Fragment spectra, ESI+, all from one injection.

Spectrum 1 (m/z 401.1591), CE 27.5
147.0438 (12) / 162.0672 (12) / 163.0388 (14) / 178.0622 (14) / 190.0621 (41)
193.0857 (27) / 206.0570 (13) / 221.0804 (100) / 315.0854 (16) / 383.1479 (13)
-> C22H25O7+; most likely C22H24O7 as [M+H]+. No structure assigned.
Chance of each structure for C22H24O7 [M+H]+: COc1cc(C=CC(=O)C=Cc2cc(OC)c(OC)c(OC)c2)cc(OC)c1O (8%); COc1ccc(C(=O)C(C)OC(=O)C=Cc2cc(OC)c(OC)c(OC)c2)cc1 (5%); other (87%)
Annotated peaks: m/z 147.0438 C9H7O2+; m/z 162.0672 C10H10O2+•; m/z 163.0388 C9H7O3+; m/z 178.0622 C10H10O3+•; m/z 190.0621 C11H10O3+•; m/z 193.0857 C11H13O3+; m/z 206.0570 C11H10O4+•; m/z 221.0804 C12H13O4+ (C10H12O3 lost); m/z 315.0854 C17H15O6+ (C5H10O lost); m/z 383.1479 C22H23O6+ (H2O lost)

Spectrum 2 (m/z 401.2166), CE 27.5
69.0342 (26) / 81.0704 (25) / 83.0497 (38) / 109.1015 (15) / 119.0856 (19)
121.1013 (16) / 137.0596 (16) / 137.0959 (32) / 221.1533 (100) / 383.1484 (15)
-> C20H33O8+; most likely C20H32O8 as [M+H]+. No structure assigned.
Chance of each structure for C20H32O8 [M+H]+: CC(=CCC1(O)C(C)=CC(=O)CC1(C)C)COC1OC(CO)C(O)C(O)C1O (12%); other (88%)
Annotated peaks: m/z 69.0342 C4H5O+; m/z 81.0704 C6H9+; m/z 83.0497 C5H7O+; m/z 109.1015 C8H13+; m/z 119.0856 C9H11+; m/z 121.1013 C9H13+; m/z 137.0596 C8H9O2+; m/z 137.0959 C9H13O+; m/z 221.1533 C14H21O2+ (C6H12O6 lost)

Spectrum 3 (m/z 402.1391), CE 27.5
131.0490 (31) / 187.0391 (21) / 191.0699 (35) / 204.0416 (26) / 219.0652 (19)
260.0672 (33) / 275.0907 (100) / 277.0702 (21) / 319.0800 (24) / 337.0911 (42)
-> Composition C17H24NO10+; not identified further.
Annotated peaks: m/z 131.0490 C9H7O+; m/z 187.0391 C11H7O3+; m/z 191.0699 C11H11O3+; m/z 204.0416 C11H8O4+•; m/z 219.0652 C12H11O4+ (C5H13NO6 lost); m/z 260.0672 C14H12O5+•; m/z 275.0907 C15H15O5+ (C2H9NO5 lost); m/z 277.0702 C14H13O6+ (C3H11NO4 lost); m/z 337.0911 C16H17O8+ (CH7NO2 lost)

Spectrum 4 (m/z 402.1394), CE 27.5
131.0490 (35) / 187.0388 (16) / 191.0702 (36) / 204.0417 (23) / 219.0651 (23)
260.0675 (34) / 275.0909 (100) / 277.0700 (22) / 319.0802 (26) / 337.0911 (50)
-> C17H24NO10+; most likely C17H20O10 as [M+NH4]+. No structure assigned.
Annotated peaks: m/z 131.0490 C9H7O+; m/z 187.0388 C11H7O3+; m/z 191.0702 C11H11O3+; m/z 204.0417 C11H8O4+•; m/z 219.0651 C12H11O4+ (C5H13NO6 lost); m/z 260.0675 C14H12O5+•; m/z 275.0909 C15H15O5+ (C2H9NO5 lost); m/z 277.0700 C14H13O6+ (C3H11NO4 lost); m/z 337.0911 C16H17O8+ (CH7NO2 lost)

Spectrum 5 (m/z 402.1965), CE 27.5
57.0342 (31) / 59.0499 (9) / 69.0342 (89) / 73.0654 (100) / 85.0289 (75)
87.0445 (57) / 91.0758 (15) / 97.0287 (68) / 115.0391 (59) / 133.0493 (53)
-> C15H32NO11+; most likely C15H28O11 as [M+NH4]+. No structure assigned.
Annotated peaks: m/z 57.0342 C3H5O+; m/z 59.0499 C3H7O+; m/z 69.0342 C4H5O+; m/z 73.0654 C4H9O+; m/z 85.0289 C4H5O2+; m/z 87.0445 C4H7O2+; m/z 91.0758 C4H11O2+; m/z 97.0287 C5H5O2+; m/z 115.0391 C5H7O3+; m/z 133.0493 C5H9O4+

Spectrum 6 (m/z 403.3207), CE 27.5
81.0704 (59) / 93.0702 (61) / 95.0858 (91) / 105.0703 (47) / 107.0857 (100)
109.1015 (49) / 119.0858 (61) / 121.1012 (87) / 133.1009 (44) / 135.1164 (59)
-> Composition C26H43O3+; not identified further.
Annotated peaks: m/z 81.0704 C6H9+; m/z 93.0702 C7H9+; m/z 95.0858 C7H11+; m/z 105.0703 C8H9+; m/z 107.0857 C8H11+; m/z 109.1015 C8H13+; m/z 119.0858 C9H11+; m/z 121.1012 C9H13+; m/z 133.1009 C10H13+; m/z 135.1164 C10H15+

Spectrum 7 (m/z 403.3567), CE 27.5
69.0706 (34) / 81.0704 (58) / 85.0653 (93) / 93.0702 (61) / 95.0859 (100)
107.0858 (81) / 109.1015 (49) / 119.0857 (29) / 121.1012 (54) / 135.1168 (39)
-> Composition C27H47O2+; not identified further.
Annotated peaks: m/z 69.0706 C5H9+; m/z 81.0704 C6H9+; m/z 85.0653 C5H9O+; m/z 93.0702 C7H9+; m/z 95.0859 C7H11+; m/z 107.0858 C8H11+; m/z 109.1015 C8H13+; m/z 119.0857 C9H11+; m/z 121.1012 C9H13+; m/z 135.1168 C10H15+

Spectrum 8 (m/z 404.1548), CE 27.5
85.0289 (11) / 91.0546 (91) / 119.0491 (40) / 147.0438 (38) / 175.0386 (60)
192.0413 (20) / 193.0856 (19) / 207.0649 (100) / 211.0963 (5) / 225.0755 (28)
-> C17H26NO10+; most likely C17H22O10 as [M+NH4]+. No structure assigned. Likely class: Organooxygen compounds.
Chance of each structure for C17H22O10 [M+NH4]+: Sinapic acid O-glucoside, COc1cc(C=CC(=O)O)cc(OC)c1OC1OC(CO)C(O)C(O)C1O (49%); Sinapoylhexoside, COc1cc(C=CC(=O)OC2OC(CO)C(O)C(O)C2O)cc(OC)c1O (18%); other (33%)
Annotated peaks: m/z 85.0289 C4H5O2+; m/z 91.0546 C7H7+; m/z 119.0491 C8H7O+; m/z 147.0438 C9H7O2+; m/z 175.0386 C10H7O3+; m/z 192.0413 C10H8O4+•; m/z 193.0856 C11H13O3+; m/z 207.0649 C11H11O4+ (C6H15NO6 lost); m/z 211.0963 C11H15O4+ (C6H11NO6 lost); m/z 225.0755 C11H13O5+ (C6H13NO5 lost)

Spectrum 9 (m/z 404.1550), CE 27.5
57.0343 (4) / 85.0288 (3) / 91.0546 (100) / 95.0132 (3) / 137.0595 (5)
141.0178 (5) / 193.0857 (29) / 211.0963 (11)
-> C17H26NO10+; most likely C17H22O10 as [M+NH4]+. No structure assigned.
Chance of each structure for C17H22O10 [M+NH4]+: O=C(Cc1ccccc1)OCC(CO)OC1OC(C(=O)O)C(O)C(O)C1O (in silico) (7%); O=C(Cc1ccccc1)OCC(O)COC1OC(C(=O)O)C(O)C(O)C1O (in silico) (4%); other (89%)
Annotated peaks: m/z 91.0546 C7H7+; m/z 137.0595 C8H9O2+; m/z 141.0178 C6H5O4+; m/z 193.0857 C11H13O3+; m/z 211.0963 C11H15O4+ (C6H11NO6 lost)

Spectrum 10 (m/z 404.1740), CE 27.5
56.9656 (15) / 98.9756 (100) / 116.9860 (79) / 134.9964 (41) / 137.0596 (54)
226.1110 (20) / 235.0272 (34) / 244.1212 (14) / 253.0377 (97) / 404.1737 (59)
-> Unassigned.

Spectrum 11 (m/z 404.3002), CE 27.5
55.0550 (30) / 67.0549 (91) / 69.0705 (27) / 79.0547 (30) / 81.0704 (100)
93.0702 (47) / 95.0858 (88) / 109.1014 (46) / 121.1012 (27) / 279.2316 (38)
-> C21H42NO6+; most likely C21H38O6 as [M+NH4]+. No structure assigned.
Annotated peaks: m/z 55.0550 C4H7+; m/z 67.0549 C5H7+; m/z 69.0705 C5H9+; m/z 79.0547 C6H7+; m/z 81.0704 C6H9+; m/z 93.0702 C7H9+; m/z 95.0858 C7H11+; m/z 109.1014 C8H13+; m/z 121.1012 C9H13+; m/z 279.2316 C18H31O2+ (C3H11NO4 lost)

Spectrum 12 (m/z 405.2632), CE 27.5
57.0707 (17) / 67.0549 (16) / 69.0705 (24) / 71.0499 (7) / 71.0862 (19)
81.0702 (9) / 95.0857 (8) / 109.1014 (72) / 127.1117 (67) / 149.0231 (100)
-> C24H37O5+; most likely C24H36O5 as [M+H]+. No structure assigned.
Annotated peaks: m/z 57.0707 C4H9+; m/z 67.0549 C5H7+; m/z 69.0705 C5H9+; m/z 71.0499 C4H7O+; m/z 71.0862 C5H11+; m/z 81.0702 C6H9+; m/z 95.0857 C7H11+; m/z 109.1014 C8H13+; m/z 127.1117 C8H15O+; m/z 149.0231 C8H5O3+

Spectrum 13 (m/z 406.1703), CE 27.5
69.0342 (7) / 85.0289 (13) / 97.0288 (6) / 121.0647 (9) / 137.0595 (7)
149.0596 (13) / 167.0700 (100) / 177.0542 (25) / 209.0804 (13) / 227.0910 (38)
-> C17H28NO10+; most likely C17H24O10 as [M+NH4]+. No structure assigned. Likely class: Organooxygen compounds.
Chance of each structure for C17H24O10 [M+NH4]+: COc1cc(CCC(=O)O)cc(OC)c1OC1OC(CO)C(O)C(O)C1O (in silico) (16%); COc1cc(CCC(=O)OC2OC(CO)C(O)C(O)C2O)cc(OC)c1O (in silico) (3%); other (81%)
Annotated peaks: m/z 69.0342 C4H5O+; m/z 85.0289 C4H5O2+; m/z 97.0288 C5H5O2+; m/z 121.0647 C8H9O+; m/z 137.0595 C8H9O2+; m/z 149.0596 C9H9O2+; m/z 167.0700 C9H11O3+; m/z 177.0542 C10H9O3+; m/z 209.0804 C11H13O4+ (C6H15NO6 lost); m/z 227.0910 C11H15O5+ (C6H13NO5 lost)

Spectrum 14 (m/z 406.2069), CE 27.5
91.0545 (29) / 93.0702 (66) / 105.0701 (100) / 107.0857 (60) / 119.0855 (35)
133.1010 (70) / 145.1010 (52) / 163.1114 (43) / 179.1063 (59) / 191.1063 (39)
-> C18H32NO9+; most likely C18H28O9 as [M+NH4]+. No structure assigned.
Annotated peaks: m/z 91.0545 C7H7+; m/z 93.0702 C7H9+; m/z 105.0701 C8H9+; m/z 107.0857 C8H11+; m/z 119.0855 C9H11+; m/z 133.1010 C10H13+; m/z 145.1010 C11H13+; m/z 163.1114 C11H15O+; m/z 179.1063 C11H15O2+; m/z 191.1063 C12H15O2+

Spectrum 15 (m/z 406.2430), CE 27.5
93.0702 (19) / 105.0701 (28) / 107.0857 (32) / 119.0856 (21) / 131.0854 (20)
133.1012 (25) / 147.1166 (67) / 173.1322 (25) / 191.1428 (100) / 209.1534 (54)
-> C19H36NO8+; most likely C19H32O8 as [M+NH4]+. No structure assigned. Likely class: Prenol lipids.
Annotated peaks: m/z 93.0702 C7H9+; m/z 105.0701 C8H9+; m/z 107.0857 C8H11+; m/z 119.0856 C9H11+; m/z 131.0854 C10H11+; m/z 133.1012 C10H13+; m/z 147.1166 C11H15+; m/z 173.1322 C13H17+; m/z 191.1428 C13H19O+; m/z 209.1534 C13H21O2+ (C6H15NO6 lost)

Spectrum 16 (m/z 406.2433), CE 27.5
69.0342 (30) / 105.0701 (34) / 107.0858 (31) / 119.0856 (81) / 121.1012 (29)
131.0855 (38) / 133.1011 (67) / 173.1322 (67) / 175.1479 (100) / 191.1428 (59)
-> C19H36NO8+; most likely C19H32O8 as [M+NH4]+. No structure assigned.
Annotated peaks: m/z 69.0342 C4H5O+; m/z 105.0701 C8H9+; m/z 107.0858 C8H11+; m/z 119.0856 C9H11+; m/z 121.1012 C9H13+; m/z 131.0855 C10H11+; m/z 133.1011 C10H13+; m/z 173.1322 C13H17+; m/z 175.1479 C13H19+; m/z 191.1428 C13H19O+

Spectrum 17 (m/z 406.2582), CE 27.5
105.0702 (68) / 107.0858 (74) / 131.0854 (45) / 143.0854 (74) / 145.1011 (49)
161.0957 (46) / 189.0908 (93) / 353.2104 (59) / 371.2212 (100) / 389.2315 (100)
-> C23H36NO5+; most likely C23H32O5 as [M+NH4]+. No structure assigned.
Annotated peaks: m/z 105.0702 C8H9+; m/z 107.0858 C8H11+; m/z 131.0854 C10H11+; m/z 143.0854 C11H11+; m/z 145.1011 C11H13+; m/z 161.0957 C11H13O+; m/z 189.0908 C12H13O2+; m/z 353.2104 C23H29O3+ (2 H2O + NH3 lost); m/z 371.2212 C23H31O4+ (H2O + NH3 lost); m/z 389.2315 C23H33O5+ (NH3 lost)

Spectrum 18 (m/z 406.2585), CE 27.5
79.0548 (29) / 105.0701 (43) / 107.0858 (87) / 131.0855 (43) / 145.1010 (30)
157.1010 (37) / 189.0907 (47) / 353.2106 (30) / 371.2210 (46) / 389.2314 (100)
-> C23H36NO5+; most likely C23H32O5 as [M+NH4]+. No structure assigned.
Annotated peaks: m/z 79.0548 C6H7+; m/z 105.0701 C8H9+; m/z 107.0858 C8H11+; m/z 131.0855 C10H11+; m/z 145.1010 C11H13+; m/z 157.1010 C12H13+; m/z 189.0907 C12H13O2+; m/z 353.2106 C23H29O3+ (2 H2O + NH3 lost); m/z 371.2210 C23H31O4+ (H2O + NH3 lost); m/z 389.2314 C23H33O5+ (NH3 lost)

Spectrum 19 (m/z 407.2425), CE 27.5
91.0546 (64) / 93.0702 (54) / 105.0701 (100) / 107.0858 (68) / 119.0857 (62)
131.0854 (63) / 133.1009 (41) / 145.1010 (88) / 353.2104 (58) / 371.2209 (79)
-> Level 3: related to the [M+H-H2O]+ ion of Gitoxigenin, CC12CCC(O)CC1CCC1C2CCC2(C)C(C3=CC(=O)OC3)C(O)CC12O, with +H2O2 (+34.0055 Da). That gives C23H35O6+. Treat the relationship as a lead only.
Annotated peaks: m/z 91.0546 C7H7+; m/z 93.0702 C7H9+; m/z 105.0701 C8H9+; m/z 107.0858 C8H11+; m/z 119.0857 C9H11+; m/z 131.0854 C10H11+; m/z 133.1009 C10H13+; m/z 145.1010 C11H13+; m/z 353.2104 C23H29O3+ (3 H2O lost); m/z 371.2209 C23H31O4+ (2 H2O lost)

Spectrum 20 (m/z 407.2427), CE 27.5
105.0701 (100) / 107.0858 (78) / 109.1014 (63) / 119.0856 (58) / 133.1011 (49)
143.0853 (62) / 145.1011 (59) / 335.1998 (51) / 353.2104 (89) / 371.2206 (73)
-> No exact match. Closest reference: Gitoxigenin, CC12CCC(O)CC1CCC1C2CCC2(C)C(C3=CC(=O)OC3)C(O)CC12O ([M+H-H2O]+ 373.2373), shifted by +34.0055 (+H2O2). Ion formula C23H35O6+. Treat the relationship as a lead only.
Annotated peaks: m/z 105.0701 C8H9+; m/z 107.0858 C8H11+; m/z 109.1014 C8H13+; m/z 119.0856 C9H11+; m/z 133.1011 C10H13+; m/z 143.0853 C11H11+; m/z 145.1011 C11H13+; m/z 353.2104 C23H29O3+ (3 H2O lost)

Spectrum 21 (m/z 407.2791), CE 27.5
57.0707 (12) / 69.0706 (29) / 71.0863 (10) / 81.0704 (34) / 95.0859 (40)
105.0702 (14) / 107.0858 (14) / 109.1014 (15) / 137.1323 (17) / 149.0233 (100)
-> Composition C24H39O5+; not identified further.
Annotated peaks: m/z 57.0707 C4H9+; m/z 69.0706 C5H9+; m/z 71.0863 C5H11+; m/z 81.0704 C6H9+; m/z 95.0859 C7H11+; m/z 105.0702 C8H9+; m/z 107.0858 C8H11+; m/z 109.1014 C8H13+; m/z 137.1323 C10H17+; m/z 149.0233 C8H5O3+

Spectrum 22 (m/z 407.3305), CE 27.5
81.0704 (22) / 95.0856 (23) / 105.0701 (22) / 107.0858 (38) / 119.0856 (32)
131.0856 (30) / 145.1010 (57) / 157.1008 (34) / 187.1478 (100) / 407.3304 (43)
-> Composition C29H43O+; not identified further.
Annotated peaks: m/z 81.0704 C6H9+; m/z 95.0856 C7H11+; m/z 105.0701 C8H9+; m/z 107.0858 C8H11+; m/z 119.0856 C9H11+; m/z 131.0856 C10H11+; m/z 145.1010 C11H13+; m/z 157.1008 C12H13+; m/z 187.1478 C14H19+; m/z 407.3304 C29H43O+ (precursor)

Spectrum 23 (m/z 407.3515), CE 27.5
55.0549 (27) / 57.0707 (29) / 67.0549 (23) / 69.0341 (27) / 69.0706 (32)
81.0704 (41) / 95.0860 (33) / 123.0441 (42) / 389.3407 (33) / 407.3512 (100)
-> Composition C26H47O3+; not identified further.
Annotated peaks: m/z 55.0549 C4H7+; m/z 57.0707 C4H9+; m/z 67.0549 C5H7+; m/z 69.0341 C4H5O+; m/z 69.0706 C5H9+; m/z 81.0704 C6H9+; m/z 95.0860 C7H11+; m/z 123.0441 C7H7O2+; m/z 389.3407 C26H45O2+ (H2O lost); m/z 407.3512 C26H47O3+ (precursor)

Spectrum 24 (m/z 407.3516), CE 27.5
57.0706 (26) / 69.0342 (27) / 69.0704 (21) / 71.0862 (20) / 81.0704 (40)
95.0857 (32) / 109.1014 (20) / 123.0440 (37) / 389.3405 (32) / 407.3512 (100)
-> Composition C26H47O3+; not identified further.
Annotated peaks: m/z 57.0706 C4H9+; m/z 69.0342 C4H5O+; m/z 69.0704 C5H9+; m/z 71.0862 C5H11+; m/z 81.0704 C6H9+; m/z 95.0857 C7H11+; m/z 109.1014 C8H13+; m/z 123.0440 C7H7O2+; m/z 389.3405 C26H45O2+ (H2O lost); m/z 407.3512 C26H47O3+ (precursor)

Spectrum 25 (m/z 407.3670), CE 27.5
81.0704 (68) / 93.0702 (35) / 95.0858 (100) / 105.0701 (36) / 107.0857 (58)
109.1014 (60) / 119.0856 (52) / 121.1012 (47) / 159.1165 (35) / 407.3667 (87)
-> Composition C30H47+; not identified further.
Annotated peaks: m/z 81.0704 C6H9+; m/z 93.0702 C7H9+; m/z 95.0858 C7H11+; m/z 105.0701 C8H9+; m/z 107.0857 C8H11+; m/z 109.1014 C8H13+; m/z 119.0856 C9H11+; m/z 121.1012 C9H13+; m/z 159.1165 C12H15+; m/z 407.3667 C30H47+ (precursor)

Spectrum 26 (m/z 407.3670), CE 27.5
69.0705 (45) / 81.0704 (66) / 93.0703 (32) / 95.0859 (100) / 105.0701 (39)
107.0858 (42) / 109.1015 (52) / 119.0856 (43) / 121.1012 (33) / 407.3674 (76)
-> Composition C30H47+; not identified further.
Annotated peaks: m/z 69.0705 C5H9+; m/z 81.0704 C6H9+; m/z 93.0703 C7H9+; m/z 95.0859 C7H11+; m/z 105.0701 C8H9+; m/z 107.0858 C8H11+; m/z 109.1015 C8H13+; m/z 119.0856 C9H11+; m/z 121.1012 C9H13+; m/z 407.3674 C30H47+ (precursor)

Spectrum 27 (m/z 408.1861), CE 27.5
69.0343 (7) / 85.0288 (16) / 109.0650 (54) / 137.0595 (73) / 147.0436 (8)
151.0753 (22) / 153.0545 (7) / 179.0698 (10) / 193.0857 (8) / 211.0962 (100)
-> C17H30NO10+; most likely C17H26O10 as [M+NH4]+. No structure assigned.
Annotated peaks: m/z 69.0343 C4H5O+; m/z 85.0288 C4H5O2+; m/z 109.0650 C7H9O+; m/z 137.0595 C8H9O2+; m/z 147.0436 C9H7O2+; m/z 151.0753 C9H11O2+; m/z 153.0545 C8H9O3+; m/z 179.0698 C10H11O3+; m/z 193.0857 C11H13O3+; m/z 211.0962 C11H15O4+ (C6H15NO6 lost)

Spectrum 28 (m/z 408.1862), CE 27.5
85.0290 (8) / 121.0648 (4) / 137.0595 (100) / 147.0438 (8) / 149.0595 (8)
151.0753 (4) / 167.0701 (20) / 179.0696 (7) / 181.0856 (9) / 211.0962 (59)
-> C17H30NO10+; most likely C17H26O10 as [M+NH4]+. No structure assigned.
Annotated peaks: m/z 85.0290 C4H5O2+; m/z 137.0595 C8H9O2+; m/z 147.0438 C9H7O2+; m/z 149.0595 C9H9O2+; m/z 151.0753 C9H11O2+; m/z 167.0701 C9H11O3+; m/z 179.0696 C10H11O3+; m/z 181.0856 C10H13O3+; m/z 211.0962 C11H15O4+ (C6H15NO6 lost)

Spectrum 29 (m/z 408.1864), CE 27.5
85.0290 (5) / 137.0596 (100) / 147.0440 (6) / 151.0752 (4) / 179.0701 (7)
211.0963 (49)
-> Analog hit: Dihydroconiferin | COc1cc(CCCO)ccc1OC1OC(CO)C(O)C(O)C1O | [M+NH4]+ | delta +46.0055 | +CH2O2. Likely C17H26O10, observed as [M+NH4]+. The scaffold is a hypothesis.
Annotated peaks: m/z 85.0290 C4H5O2+; m/z 137.0596 C8H9O2+; m/z 151.0752 C9H11O2+; m/z 179.0701 C10H11O3+; m/z 211.0963 C11H15O4+ (C6H15NO6 lost)

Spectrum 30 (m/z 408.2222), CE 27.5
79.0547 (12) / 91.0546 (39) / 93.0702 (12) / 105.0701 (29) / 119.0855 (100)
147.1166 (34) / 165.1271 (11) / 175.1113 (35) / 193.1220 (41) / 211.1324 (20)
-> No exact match. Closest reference: a known compound, CC1=C(COC2OC(CO)C(O)C(O)C2O)C(C(CO)C(=O)O)CC1 ([M+NH4]+ 380.1915), shifted by +28.0313 (+C2H4). So [M+NH4]+ of C18H30O9. Treat the relationship as a lead only.
Annotated peaks: m/z 79.0547 C6H7+; m/z 91.0546 C7H7+; m/z 93.0702 C7H9+; m/z 105.0701 C8H9+; m/z 119.0855 C9H11+; m/z 147.1166 C11H15+; m/z 165.1271 C11H17O+; m/z 175.1113 C12H15O+; m/z 193.1220 C12H17O2+; m/z 211.1324 C12H19O3+ (C6H15NO6 lost)

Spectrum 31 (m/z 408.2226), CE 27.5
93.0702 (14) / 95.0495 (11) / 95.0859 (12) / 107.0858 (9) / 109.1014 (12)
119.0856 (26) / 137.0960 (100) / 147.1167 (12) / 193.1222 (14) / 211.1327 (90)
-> C18H34NO9+; most likely C18H30O9 as [M+NH4]+. No structure assigned.
Annotated peaks: m/z 93.0702 C7H9+; m/z 95.0495 C6H7O+; m/z 95.0859 C7H11+; m/z 107.0858 C8H11+; m/z 109.1014 C8H13+; m/z 119.0856 C9H11+; m/z 137.0960 C9H13O+; m/z 147.1167 C11H15+; m/z 193.1222 C12H17O2+; m/z 211.1327 C12H19O3+ (C6H15NO6 lost)

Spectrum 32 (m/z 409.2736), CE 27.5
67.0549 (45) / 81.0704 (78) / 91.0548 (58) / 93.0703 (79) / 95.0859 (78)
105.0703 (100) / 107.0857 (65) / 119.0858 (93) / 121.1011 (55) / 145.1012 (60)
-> Composition C27H37O3+; not identified further.
Annotated peaks: m/z 67.0549 C5H7+; m/z 81.0704 C6H9+; m/z 91.0548 C7H7+; m/z 93.0703 C7H9+; m/z 95.0859 C7H11+; m/z 105.0703 C8H9+; m/z 107.0857 C8H11+; m/z 119.0858 C9H11+; m/z 121.1011 C9H13+; m/z 145.1012 C11H13+

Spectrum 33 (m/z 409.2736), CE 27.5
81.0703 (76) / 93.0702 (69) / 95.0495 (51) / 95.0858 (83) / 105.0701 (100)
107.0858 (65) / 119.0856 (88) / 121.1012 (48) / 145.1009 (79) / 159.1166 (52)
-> Composition C27H37O3+; not identified further.
Annotated peaks: m/z 81.0703 C6H9+; m/z 93.0702 C7H9+; m/z 95.0495 C6H7O+; m/z 95.0858 C7H11+; m/z 105.0701 C8H9+; m/z 107.0858 C8H11+; m/z 119.0856 C9H11+; m/z 121.1012 C9H13+; m/z 145.1009 C11H13+; m/z 159.1166 C12H15+

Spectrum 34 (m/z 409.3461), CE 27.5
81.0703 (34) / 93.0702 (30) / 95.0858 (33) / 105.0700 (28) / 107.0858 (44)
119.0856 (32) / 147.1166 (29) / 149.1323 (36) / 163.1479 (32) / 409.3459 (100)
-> Composition C29H45O+; not identified further.
Annotated peaks: m/z 81.0703 C6H9+; m/z 93.0702 C7H9+; m/z 95.0858 C7H11+; m/z 105.0700 C8H9+; m/z 107.0858 C8H11+; m/z 119.0856 C9H11+; m/z 147.1166 C11H15+; m/z 149.1323 C11H17+; m/z 163.1479 C12H19+; m/z 409.3459 C29H45O+ (precursor)

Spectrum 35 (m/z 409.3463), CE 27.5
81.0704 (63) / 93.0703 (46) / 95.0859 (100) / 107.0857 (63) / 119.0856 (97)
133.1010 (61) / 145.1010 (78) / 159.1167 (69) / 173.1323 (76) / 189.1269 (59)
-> Composition C29H45O+; not identified further.
Annotated peaks: m/z 81.0704 C6H9+; m/z 93.0703 C7H9+; m/z 95.0859 C7H11+; m/z 107.0857 C8H11+; m/z 119.0856 C9H11+; m/z 133.1010 C10H13+; m/z 145.1010 C11H13+; m/z 159.1167 C12H15+; m/z 173.1323 C13H17+; m/z 189.1269 C13H17O+

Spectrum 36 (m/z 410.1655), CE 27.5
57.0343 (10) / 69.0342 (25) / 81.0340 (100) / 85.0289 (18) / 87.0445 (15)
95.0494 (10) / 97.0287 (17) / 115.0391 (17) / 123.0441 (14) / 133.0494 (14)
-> C16H28NO11+; most likely C16H24O11 as [M+NH4]+. No structure assigned. Likely class: Organooxygen compounds.
Chance of each structure for C16H24O11 [M+NH4]+: OCC1(O)COC(OCC2OC(OCc3ccco3)C(O)C(O)C2O)C1O (in silico) (6%); OC1COC(OCC2OC(OCc3ccco3)C(O)C(O)C2O)C(O)C1O (in silico) (3%); OC1COC(OCC2OC(OCc3ccoc3)C(O)C(O)C2O)C(O)C1O (in silico) (3%); other (88%)
Annotated peaks: m/z 57.0343 C3H5O+; m/z 69.0342 C4H5O+; m/z 81.0340 C5H5O+; m/z 85.0289 C4H5O2+; m/z 87.0445 C4H7O2+; m/z 95.0494 C6H7O+; m/z 97.0287 C5H5O2+; m/z 115.0391 C5H7O3+; m/z 123.0441 C7H7O2+; m/z 133.0494 C5H9O4+

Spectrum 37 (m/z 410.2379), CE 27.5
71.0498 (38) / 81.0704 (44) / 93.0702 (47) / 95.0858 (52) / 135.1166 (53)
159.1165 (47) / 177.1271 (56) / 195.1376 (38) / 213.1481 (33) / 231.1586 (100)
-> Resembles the [M+NH4]+ spectrum of 12:4+3O fatty acyl hexoside (O=C(O)CC1CCC(=O)C1CC=CCCOC1OC(CO)C(O)C(O)C1O, m/z 406.2072); the precursor differs by +H4. Ion C18H36NO9+, neutral C18H32O9. The scaffold is a hypothesis.
Annotated peaks: m/z 71.0498 C4H7O+; m/z 81.0704 C6H9+; m/z 93.0702 C7H9+; m/z 95.0858 C7H11+; m/z 135.1166 C10H15+; m/z 177.1271 C12H17O+; m/z 195.1376 C12H19O2+; m/z 213.1481 C12H21O3+ (C6H15NO6 lost); m/z 231.1586 C12H23O4+ (C6H13NO5 lost)

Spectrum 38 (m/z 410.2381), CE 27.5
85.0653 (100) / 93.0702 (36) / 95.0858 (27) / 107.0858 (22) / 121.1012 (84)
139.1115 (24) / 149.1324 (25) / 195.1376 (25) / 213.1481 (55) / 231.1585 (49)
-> Level 3: related to the [M+NH4]+ ion of 12:4+3O fatty acyl hexoside, O=C(O)CC1CCC(=O)C1CC=CCCOC1OC(CO)C(O)C(O)C1O, with +H4 (+4.0313 Da). Likely C18H32O9, observed as [M+NH4]+. The link is tentative.
Annotated peaks: m/z 85.0653 C5H9O+; m/z 93.0702 C7H9+; m/z 95.0858 C7H11+; m/z 107.0858 C8H11+; m/z 121.1012 C9H13+; m/z 149.1324 C11H17+; m/z 195.1376 C12H19O2+; m/z 213.1481 C12H21O3+ (C6H15NO6 lost); m/z 231.1585 C12H23O4+ (C6H13NO5 lost)

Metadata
Organism listed for the study: Crataegus pinnatifida
Mass spectrometer: Q Exactive
Study: Reference metabolome of Crataegus pinnatifida, several tissues, redundant spectra removed
